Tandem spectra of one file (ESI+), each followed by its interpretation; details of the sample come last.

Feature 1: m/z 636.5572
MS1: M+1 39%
601.5193:33 339.2897:100[C21H39O3+] 337.2738:85 310.3106:11 282.2794:9[C18H36NO+] 265.2530:9[C18H33O+] 263.2379:12[C18H31O+] 149.1326:12[C11H17+] 137.1327:8[C10H17+] 135.1169:11 123.1172:9 121.1015:16 109.1016:22[C8H13+] 97.1017:18[C7H13+] 96.9633:14 95.0860:31[C7H11+] 83.0861:19[C6H11+] 81.0705:26[C6H9+] 71.0862:7[C5H11+] 69.0706:17[C5H9+] 67.0550:18[C5H7+] 57.0707:9[C4H9+]
Assignment: diacylglycerol; DG 18:1_18:2; C39H70O5; [M+NH4]+. Chain lengths come from the fragments; sn-positions and double-bond positions are open. RT 747 s. CE 27.5.

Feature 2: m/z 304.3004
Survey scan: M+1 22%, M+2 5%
304.3002:100[C21H38N+ precursor] 212.2375:23[C14H30N+ (C7H8 lost)] 182.1178:11 164.9207:1 115.0759:1 111.1173:1 96.9643:2 91.0548:27[C7H7+] 90.9772:2 82.9455:2 58.0660:7[C3H8N+]
Assignment: [M]+ of C21H38N: Benzododecinium, CCCCCCCCCCCC[N+](C)(C)Cc1ccccc1, or an isomer much like it. Likely class: Benzene and substituted derivatives. RT 747 s. CE 27.5.
Chance of each structure for C21H38N [M]+: Benzododecinium, CCCCCCCCCCCC[N+](C)(C)Cc1ccccc1: 0.99; other: 0.01

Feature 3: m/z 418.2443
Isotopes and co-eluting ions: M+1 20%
401.2173:8 329.1597:4 261.1696:3 255.1593:6[C14H23O4+] 231.1596:2 201.1124:100[C10H17O4+] 189.1125:4 183.1019:23[C10H15O3+] 171.1018:9[C9H15O3+] 164.9210:2 147.0654:27[C6H11O4+] 135.1169:3 133.0863:3 129.0549:38[C6H9O3+] 111.0445:9[C6H7O2+] 101.0602:5[C5H9O2+] 96.9639:4 89.0602:4 80.9485:4 66.0621:10 66.0602:2 55.0550:3
Assignment: The ion is C20H36NO8+. RT 748 s. CE 27.5.

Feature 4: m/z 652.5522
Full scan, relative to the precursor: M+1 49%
519.4432:58[C33H59O4+] 465.3957:45[C29H53O4+] 435.3477:100[C27H47O4+] 381.3000:87 355.2845:96 353.2685:41 135.1170:60 123.1171:43 121.1015:58 109.1017:75[C8H13+] 99.0809:58[C6H11O+] 96.9642:34 95.0861:94[C7H11+] 89.0603:33 85.1018:31[C6H13+] 83.0862:57[C6H11+] 81.0706:68[C6H9+] 71.0863:73[C5H11+] 69.0706:35[C5H9+] 67.0550:62[C5H7+] 65.9068:72 57.0708:48[C4H9+]
Assignment: Level 3: TG 36:2 | C39H70O6 | [M+NH4]+. RT 748 s. CE 27.5.

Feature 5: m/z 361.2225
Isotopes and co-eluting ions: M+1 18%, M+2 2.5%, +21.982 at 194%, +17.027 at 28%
245.1389:6 224.8763:1 189.0759:3 185.0811:48[C9H13O4+] 164.9207:2 157.0134:7[C6H5O5+] 147.0287:1 139.0027:2 129.0186:100[C5H5O4+] 96.9638:3 57.0707:3[C4H9+ (*CCCC)]
Assignment: Neutral formula C18H32O7 ([M+H]+); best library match Tributyl citrate, SMILES CCCCOC(=O)C(O)(CC(=O)OCCCC)CC(=O)OCCCC. Compound class: Organic acids and derivatives / Carboxylic acids and derivatives. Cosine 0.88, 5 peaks. RT 749 s. CE 27.5.

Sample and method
Organism: Homo sapiens
Acquired on: Thermo Q Exactive Orbitrap
Preparation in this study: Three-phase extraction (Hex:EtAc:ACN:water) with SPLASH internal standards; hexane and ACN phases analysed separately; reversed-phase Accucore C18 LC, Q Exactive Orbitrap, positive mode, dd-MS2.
Sample: material: adipose tissue; clinical group: healthy; extract: hexane phase (neutral lipids); extraction phase: HEX; chromatography: Reversed phase; Thermo Accucore C18 (150 x 2.1mm,2.6um)
Dataset: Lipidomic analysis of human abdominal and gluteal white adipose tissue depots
